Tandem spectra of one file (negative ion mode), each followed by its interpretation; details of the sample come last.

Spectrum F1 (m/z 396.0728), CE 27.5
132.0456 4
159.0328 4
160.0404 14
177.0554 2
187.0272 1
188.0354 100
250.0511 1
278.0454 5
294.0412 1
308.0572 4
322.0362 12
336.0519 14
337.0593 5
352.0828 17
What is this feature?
The ion is C20H14NO8-.

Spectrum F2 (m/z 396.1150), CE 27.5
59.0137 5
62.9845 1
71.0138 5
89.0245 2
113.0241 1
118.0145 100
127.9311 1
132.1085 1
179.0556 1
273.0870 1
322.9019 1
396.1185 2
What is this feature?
Ion formula probably C14H22NO12-.

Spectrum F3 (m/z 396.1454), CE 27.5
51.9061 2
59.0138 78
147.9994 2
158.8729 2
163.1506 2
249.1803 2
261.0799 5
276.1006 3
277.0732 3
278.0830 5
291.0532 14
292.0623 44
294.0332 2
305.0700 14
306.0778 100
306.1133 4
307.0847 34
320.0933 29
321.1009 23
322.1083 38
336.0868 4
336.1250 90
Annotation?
The ion is C22H22NO6-.

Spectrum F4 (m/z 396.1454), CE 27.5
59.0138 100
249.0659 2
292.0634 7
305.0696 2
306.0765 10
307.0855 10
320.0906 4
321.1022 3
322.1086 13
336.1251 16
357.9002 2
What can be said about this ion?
The ion is C22H22NO6-.

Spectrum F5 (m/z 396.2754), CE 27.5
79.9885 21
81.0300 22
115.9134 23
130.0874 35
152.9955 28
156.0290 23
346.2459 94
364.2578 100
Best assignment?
Unknown.

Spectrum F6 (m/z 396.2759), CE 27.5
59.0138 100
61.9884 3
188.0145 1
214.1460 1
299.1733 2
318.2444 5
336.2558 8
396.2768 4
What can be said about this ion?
The ion is C22H38NO5-.

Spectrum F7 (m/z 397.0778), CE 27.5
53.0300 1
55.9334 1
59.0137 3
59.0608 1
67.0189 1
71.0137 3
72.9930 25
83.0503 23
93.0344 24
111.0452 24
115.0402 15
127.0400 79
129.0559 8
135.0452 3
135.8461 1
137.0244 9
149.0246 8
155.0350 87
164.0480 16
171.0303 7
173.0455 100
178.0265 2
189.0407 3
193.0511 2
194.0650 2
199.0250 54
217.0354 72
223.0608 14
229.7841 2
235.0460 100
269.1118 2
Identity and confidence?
C17H17O11-; most likely C17H18O11 as [M-H]-. No structure assigned.

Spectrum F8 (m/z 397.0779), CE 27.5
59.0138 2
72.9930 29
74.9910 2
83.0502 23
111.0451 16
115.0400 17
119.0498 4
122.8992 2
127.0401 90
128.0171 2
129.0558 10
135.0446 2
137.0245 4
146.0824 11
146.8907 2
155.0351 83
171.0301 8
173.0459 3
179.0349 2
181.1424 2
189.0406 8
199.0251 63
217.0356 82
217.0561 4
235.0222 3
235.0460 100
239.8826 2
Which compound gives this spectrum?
C17H17O11-; most likely C17H18O11 as [M-H]-. No structure assigned. Class: Carboxylic acids and derivatives.

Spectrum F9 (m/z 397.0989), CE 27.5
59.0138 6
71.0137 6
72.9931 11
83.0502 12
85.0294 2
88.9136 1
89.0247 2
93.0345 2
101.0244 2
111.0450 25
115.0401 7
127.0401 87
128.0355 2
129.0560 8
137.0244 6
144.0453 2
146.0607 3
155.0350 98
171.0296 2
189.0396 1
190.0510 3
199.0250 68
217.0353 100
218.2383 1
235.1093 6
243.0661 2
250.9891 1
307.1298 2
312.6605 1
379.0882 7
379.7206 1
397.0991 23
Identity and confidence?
C14H21O13-; most likely C14H22O13 as [M-H]-. No structure assigned.

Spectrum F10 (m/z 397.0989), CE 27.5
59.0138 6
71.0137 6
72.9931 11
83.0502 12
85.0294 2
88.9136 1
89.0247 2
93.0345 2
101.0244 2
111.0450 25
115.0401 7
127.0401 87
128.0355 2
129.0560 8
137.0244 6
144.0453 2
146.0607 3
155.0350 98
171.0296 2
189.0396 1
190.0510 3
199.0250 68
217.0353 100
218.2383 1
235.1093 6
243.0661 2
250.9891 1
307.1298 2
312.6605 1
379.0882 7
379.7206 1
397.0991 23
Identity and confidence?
C14H21O13-; most likely C14H22O13 as [M-H]-. No structure assigned.

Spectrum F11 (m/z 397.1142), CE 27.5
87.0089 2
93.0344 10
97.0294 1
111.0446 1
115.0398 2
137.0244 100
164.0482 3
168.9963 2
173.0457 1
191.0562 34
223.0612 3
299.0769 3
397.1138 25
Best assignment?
C18H21O10-; most likely C18H22O10 as [M-H]-. No structure assigned.

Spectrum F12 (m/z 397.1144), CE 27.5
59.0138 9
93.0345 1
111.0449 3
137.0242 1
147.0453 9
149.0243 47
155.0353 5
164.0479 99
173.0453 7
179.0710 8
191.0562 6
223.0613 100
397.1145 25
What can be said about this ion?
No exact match. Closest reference: Sinapoyl malate, COc1cc(C=CC(=O)OC(CC(=O)O)C(=O)O)cc(OC)c1O ([M-H]- 339.0722), shifted by +58.0419 (+C3H6O). 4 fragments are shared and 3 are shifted. So [M-H]- of C18H22O10. The scaffold is a hypothesis. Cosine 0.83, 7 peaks.

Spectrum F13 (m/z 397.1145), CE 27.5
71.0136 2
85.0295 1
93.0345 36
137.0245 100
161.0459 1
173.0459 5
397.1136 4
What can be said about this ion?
C18H21O10-; most likely C18H22O10 as [M-H]-. No structure assigned.

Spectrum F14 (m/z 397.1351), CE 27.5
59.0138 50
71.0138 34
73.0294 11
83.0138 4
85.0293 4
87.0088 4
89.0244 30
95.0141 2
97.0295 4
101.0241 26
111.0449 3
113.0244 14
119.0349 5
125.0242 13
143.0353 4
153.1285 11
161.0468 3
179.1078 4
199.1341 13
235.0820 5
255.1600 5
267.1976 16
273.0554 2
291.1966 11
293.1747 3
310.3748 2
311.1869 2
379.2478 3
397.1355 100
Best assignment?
Level 3: related to the [M-H]- ion of Palatinose, O=C(CO)C(O)C(O)C(O)COC1OC(CO)C(O)C(O)C1O, with +C3H4O (+56.0262 Da). 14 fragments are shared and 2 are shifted. Ion C15H25O12-, neutral C15H26O12. The formula is firmer than the structure. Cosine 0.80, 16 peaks.

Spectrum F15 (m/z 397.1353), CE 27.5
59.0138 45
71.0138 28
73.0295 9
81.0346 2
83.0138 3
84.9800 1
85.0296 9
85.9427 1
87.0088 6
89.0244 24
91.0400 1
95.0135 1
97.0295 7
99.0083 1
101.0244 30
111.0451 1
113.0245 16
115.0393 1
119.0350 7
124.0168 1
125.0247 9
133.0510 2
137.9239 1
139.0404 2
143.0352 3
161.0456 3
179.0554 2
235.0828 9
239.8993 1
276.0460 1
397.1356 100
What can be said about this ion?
The ion is C15H25O12-.

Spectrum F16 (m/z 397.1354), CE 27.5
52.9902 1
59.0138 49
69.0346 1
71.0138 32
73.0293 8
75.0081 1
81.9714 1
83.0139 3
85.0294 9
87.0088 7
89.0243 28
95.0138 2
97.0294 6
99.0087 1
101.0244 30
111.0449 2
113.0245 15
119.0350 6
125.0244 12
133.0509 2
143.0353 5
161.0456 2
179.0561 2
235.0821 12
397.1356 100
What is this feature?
The ion is C15H25O12-.

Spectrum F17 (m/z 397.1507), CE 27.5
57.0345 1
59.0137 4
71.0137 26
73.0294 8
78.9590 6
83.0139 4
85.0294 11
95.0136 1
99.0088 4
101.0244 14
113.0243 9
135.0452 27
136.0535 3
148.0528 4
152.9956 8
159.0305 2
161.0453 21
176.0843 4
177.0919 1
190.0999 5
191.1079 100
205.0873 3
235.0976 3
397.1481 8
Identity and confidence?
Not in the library, but it fragments like Phenylacetic acid + 2O, O-Hex (O=C(O)Cc1cc(O)ccc1OC1OC(CO)C(O)C(O)C1O) offset by +68.0626 = +C5H8. (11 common, 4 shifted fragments) Ion C19H25O9-, neutral C19H26O9. The scaffold is a hypothesis. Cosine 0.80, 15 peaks.

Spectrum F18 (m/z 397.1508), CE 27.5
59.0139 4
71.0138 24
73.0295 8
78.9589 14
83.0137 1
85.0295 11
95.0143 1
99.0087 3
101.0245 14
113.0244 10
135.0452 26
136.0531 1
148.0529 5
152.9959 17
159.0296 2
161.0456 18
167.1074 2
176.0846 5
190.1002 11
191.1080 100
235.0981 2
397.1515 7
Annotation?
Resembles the [M-H]- spectrum of Phenylacetic acid + 2O, O-Hex (O=C(O)Cc1cc(O)ccc1OC1OC(CO)C(O)C(O)C1O, m/z 329.0878); the precursor differs by +C5H8. 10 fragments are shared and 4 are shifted. Ion C19H25O9-, neutral C19H26O9. The scaffold is a hypothesis. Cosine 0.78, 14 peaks.

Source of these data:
Source given for the study: Coptis chinensis
Acquired on: Q Exactive
Dataset: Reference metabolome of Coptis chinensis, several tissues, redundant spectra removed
